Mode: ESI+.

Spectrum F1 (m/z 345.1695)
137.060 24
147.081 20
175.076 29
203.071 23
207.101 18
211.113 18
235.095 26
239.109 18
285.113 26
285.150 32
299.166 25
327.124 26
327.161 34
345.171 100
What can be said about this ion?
Composition C20H25O5+; not identified further. Observed at 4.4 min.
Peaks: m/z 137.060 C8H9O2+; m/z 147.081 C10H11O+ (C10H14O4 lost); m/z 175.076 C11H11O2+ (C9H14O3 lost); m/z 203.071 C12H11O3+ (C8H14O2 lost); m/z 211.113 C15H15O+ (C5H10O4 lost); m/z 285.113 C17H17O4+ (C3H8O lost); m/z 285.150 C18H21O3+ (C2H4O2 lost); m/z 299.166 C19H23O3+ (CH2O2 lost); m/z 327.161 C20H23O4+ (H2O lost); m/z 345.171 precursor

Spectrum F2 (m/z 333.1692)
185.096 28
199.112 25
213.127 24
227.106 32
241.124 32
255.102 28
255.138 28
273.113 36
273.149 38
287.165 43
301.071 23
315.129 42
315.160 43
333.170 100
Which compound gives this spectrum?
Composition C19H25O5+; not identified further. Observed at 4.4 min.
Peaks: m/z 185.096 C13H13O+ (C6H12O4 lost); m/z 199.112 C14H15O+ (C5H10O4 lost); m/z 213.127 C15H17O+ (C4H8O4 lost); m/z 241.124 C16H17O2+ (C3H8O3 lost); m/z 255.102 C16H15O3+ (C3H10O2 lost); m/z 255.138 C17H19O2+ (C2H6O3 lost); m/z 273.113 C16H17O4+ (C3H8O lost); m/z 273.149 C17H21O3+ (C2H4O2 lost); m/z 287.165 C18H23O3+ (CH2O2 lost); m/z 315.160 C19H23O4+ (H2O lost); m/z 333.170 precursor

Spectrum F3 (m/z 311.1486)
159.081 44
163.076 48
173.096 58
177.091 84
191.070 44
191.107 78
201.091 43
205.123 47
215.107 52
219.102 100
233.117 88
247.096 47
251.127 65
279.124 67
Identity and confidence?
Ion C16H23O6+, likely [M+H]+ of C16H22O6; structure open. Observed at 4.4 min.
Peaks: m/z 159.081 C11H11O+ (C5H12O5 lost); m/z 163.076 C10H11O2+ (C6H12O4 lost); m/z 173.096 C12H13O+ (C4H10O5 lost); m/z 177.091 C11H13O2+ (C5H10O4 lost); m/z 191.070 C11H11O3+ (C5H12O3 lost); m/z 191.107 C12H15O2+ (C4H8O4 lost); m/z 201.091 C13H13O2+ (C3H10O4 lost); m/z 205.123 C13H17O2+ (C3H6O4 lost); m/z 215.107 C14H15O2+ (C2H8O4 lost); m/z 219.102 C13H15O3+ (C3H8O3 lost); m/z 233.117 C14H17O3+ (C2H6O3 lost); m/z 279.124 C15H19O5+ (CH4O lost)

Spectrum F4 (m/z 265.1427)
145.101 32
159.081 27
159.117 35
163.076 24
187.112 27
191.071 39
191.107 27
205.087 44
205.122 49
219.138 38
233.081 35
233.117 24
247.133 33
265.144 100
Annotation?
Composition C15H21O4+; not identified further. Observed at 4.4 min.
Peaks: m/z 145.101 C11H13+ (C4H8O4 lost); m/z 159.081 C11H11O+ (C4H10O3 lost); m/z 159.117 C12H15+ (C3H6O4 lost); m/z 163.076 C10H11O2+ (C5H10O2 lost); m/z 187.112 C13H15O+ (C2H6O3 lost); m/z 191.071 C11H11O3+ (C4H10O lost); m/z 191.107 C12H15O2+ (C3H6O2 lost); m/z 205.087 C12H13O3+ (C3H8O lost); m/z 205.122 C13H17O2+ (C2H4O2 lost); m/z 219.138 C14H19O2+ (CH2O2 lost); m/z 233.117 C14H17O3+ (CH4O lost); m/z 247.133 C15H19O3+ (H2O lost); m/z 265.144 precursor

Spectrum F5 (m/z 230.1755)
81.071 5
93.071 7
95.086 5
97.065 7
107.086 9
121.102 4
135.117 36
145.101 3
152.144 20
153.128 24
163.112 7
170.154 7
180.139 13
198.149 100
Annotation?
Ion C12H24NO3+, likely [M+H]+ of C12H23NO3; structure open. Likely class: Fatty Acyls. Observed at 4.4 min.
Peaks: m/z 81.071 C6H9+ (C6H15NO3 lost); m/z 93.071 C7H9+ (C5H15NO3 lost); m/z 95.086 C7H11+ (C5H13NO3 lost); m/z 97.065 C6H9O+ (C6H15NO2 lost); m/z 107.086 C8H11+ (C4H13NO3 lost); m/z 121.102 C9H13+ (C3H11NO3 lost); m/z 135.117 C10H15+ (C2H9NO3 lost); m/z 152.144 C10H18N+ (C2H6O3 lost); m/z 153.128 C10H17O+ (C2H7NO2 lost); m/z 163.112 C11H15O+ (CH9NO2 lost); m/z 170.154 C10H20NO+ (C2H4O2 lost); m/z 180.139 C11H18NO+ (CH6O2 lost); m/z 198.149 C11H20NO2+ (CH4O lost)

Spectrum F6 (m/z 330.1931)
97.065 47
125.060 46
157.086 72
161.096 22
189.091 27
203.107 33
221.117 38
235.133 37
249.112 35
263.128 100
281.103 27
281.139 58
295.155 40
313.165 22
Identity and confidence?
Composition C16H28NO6+; not identified further. Observed at 4.4 min.
Peaks: m/z 97.065 C6H9O+; m/z 125.060 C7H9O2+; m/z 157.086 C8H13O3+ (C8H15NO3 lost); m/z 161.096 C11H13O+ (C5H15NO5 lost); m/z 203.107 C13H15O2+ (C3H13NO4 lost); m/z 221.117 C13H17O3+ (C3H11NO3 lost); m/z 235.133 C14H19O3+ (C2H9NO3 lost); m/z 249.112 C14H17O4+ (C2H11NO2 lost); m/z 263.128 C15H19O4+ (CH9NO2 lost); m/z 281.139 C15H21O5+ (CH7NO lost); m/z 295.155 C16H23O5+ (H2O + NH3 lost); m/z 313.165 C16H25O6+ (NH3 lost)

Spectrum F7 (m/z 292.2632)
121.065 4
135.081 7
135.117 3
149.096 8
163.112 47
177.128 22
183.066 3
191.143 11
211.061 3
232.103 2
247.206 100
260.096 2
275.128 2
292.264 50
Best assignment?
Composition C19H34NO+; not identified further. Likely class: Benzene and substituted derivatives. Observed at 4.4 min.
Peaks: m/z 135.081 C9H11O+ (C10H23N lost); m/z 149.096 C10H13O+ (C9H21N lost); m/z 163.112 C11H15O+ (C8H19N lost); m/z 177.128 C12H17O+ (C7H17N lost); m/z 191.143 C13H19O+ (C6H15N lost); m/z 247.206 C17H27O+ (C2H7N lost); m/z 292.264 precursor

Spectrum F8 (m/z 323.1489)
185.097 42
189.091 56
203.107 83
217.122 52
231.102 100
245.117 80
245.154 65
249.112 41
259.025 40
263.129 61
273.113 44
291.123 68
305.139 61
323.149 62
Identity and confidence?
Composition C17H23O6+; not identified further. Observed at 4.5 min.
Peaks: m/z 185.097 C13H13O+ (C4H10O5 lost); m/z 189.091 C12H13O2+ (C5H10O4 lost); m/z 203.107 C13H15O2+ (C4H8O4 lost); m/z 231.102 C14H15O3+ (C3H8O3 lost); m/z 245.117 C15H17O3+ (C2H6O3 lost); m/z 245.154 C16H21O2+ (CH2O4 lost); m/z 263.129 C15H19O4+ (C2H4O2 lost); m/z 273.113 C16H17O4+ (CH6O2 lost); m/z 291.123 C16H19O5+ (CH4O lost); m/z 305.139 C17H21O5+ (H2O lost); m/z 323.149 precursor

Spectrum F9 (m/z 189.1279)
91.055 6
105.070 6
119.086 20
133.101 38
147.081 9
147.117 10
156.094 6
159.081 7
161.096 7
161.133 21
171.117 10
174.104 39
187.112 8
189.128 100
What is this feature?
Composition C13H17O+; not identified further. Observed at 4.5 min.
Peaks: m/z 91.055 C7H7+ (C6H10O lost); m/z 105.070 C8H9+ (C5H8O lost); m/z 119.086 C9H11+ (C4H6O lost); m/z 133.101 C10H13+ (C3H4O lost); m/z 147.081 C10H11O+ (C3H6 lost); m/z 147.117 C11H15+ (C2H2O lost); m/z 156.094 C12H12+•; m/z 159.081 C11H11O+ (C2H6 lost); m/z 161.096 C11H13O+ (C2H4 lost); m/z 161.133 C12H17+ (CO lost); m/z 171.117 C13H15+ (H2O lost); m/z 174.104 C12H14O+•; m/z 189.128 precursor

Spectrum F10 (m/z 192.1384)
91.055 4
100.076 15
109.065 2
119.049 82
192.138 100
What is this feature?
C12H17NO, seen as [M+H]+; assigned to DEET, CCN(CC)C(=O)c1cccc(C)c1. Likely class: Benzene and substituted derivatives. Observed at 4.5 min.
Peaks: m/z 91.055 C7H7+ from *c1cccc(C)c1; m/z 100.076 C5H10NO+ from *C(=O)N(CC)CC; m/z 119.049 C8H7O+ from *C(=O)c1cccc(C)c1; m/z 192.138 precursor
Ranked candidates for C12H17NO [M+H]+: DEET, CCN(CC)C(=O)c1cccc(C)c1 (94%); something else (6%)

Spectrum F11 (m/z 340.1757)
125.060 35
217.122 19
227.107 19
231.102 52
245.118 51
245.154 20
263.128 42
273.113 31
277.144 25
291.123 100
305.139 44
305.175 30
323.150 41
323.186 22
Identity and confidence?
Ion C17H26NO6+, likely [M+NH4]+ of C17H22O6; structure open. Observed at 4.5 min.
Peaks: m/z 125.060 C7H9O2+; m/z 227.107 C15H15O2+ (C2H11NO4 lost); m/z 231.102 C14H15O3+ (C3H11NO3 lost); m/z 245.118 C15H17O3+ (C2H9NO3 lost); m/z 245.154 C16H21O2+ (CH5NO4 lost); m/z 263.128 C15H19O4+ (C2H7NO2 lost); m/z 273.113 C16H17O4+ (CH9NO2 lost); m/z 277.144 C16H21O4+ (CH5NO2 lost); m/z 291.123 C16H19O5+ (CH7NO lost); m/z 305.139 C17H21O5+ (H2O + NH3 lost); m/z 323.150 C17H23O6+ (NH3 lost)

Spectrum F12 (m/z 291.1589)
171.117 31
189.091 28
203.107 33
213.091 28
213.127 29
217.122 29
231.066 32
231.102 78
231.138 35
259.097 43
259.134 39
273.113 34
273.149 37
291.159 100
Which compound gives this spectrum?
Composition C17H23O4+; not identified further. Observed at 4.5 min.
Peaks: m/z 171.117 C13H15+ (C4H8O4 lost); m/z 189.091 C12H13O2+ (C5H10O2 lost); m/z 203.107 C13H15O2+ (C4H8O2 lost); m/z 213.091 C14H13O2+ (C3H10O2 lost); m/z 213.127 C15H17O+ (C2H6O3 lost); m/z 231.102 C14H15O3+ (C3H8O lost); m/z 259.134 C16H19O3+ (CH4O lost); m/z 273.149 C17H21O3+ (H2O lost); m/z 291.159 precursor

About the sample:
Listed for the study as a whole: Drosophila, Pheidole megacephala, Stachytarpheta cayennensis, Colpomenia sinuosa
Instrument: Q Exactive
Extract: methanol (100%)
Method: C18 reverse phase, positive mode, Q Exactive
Latitude and longitude as deposited: 21.62 N, 158.02 W
Material: seawater dissolved organic matter
Title: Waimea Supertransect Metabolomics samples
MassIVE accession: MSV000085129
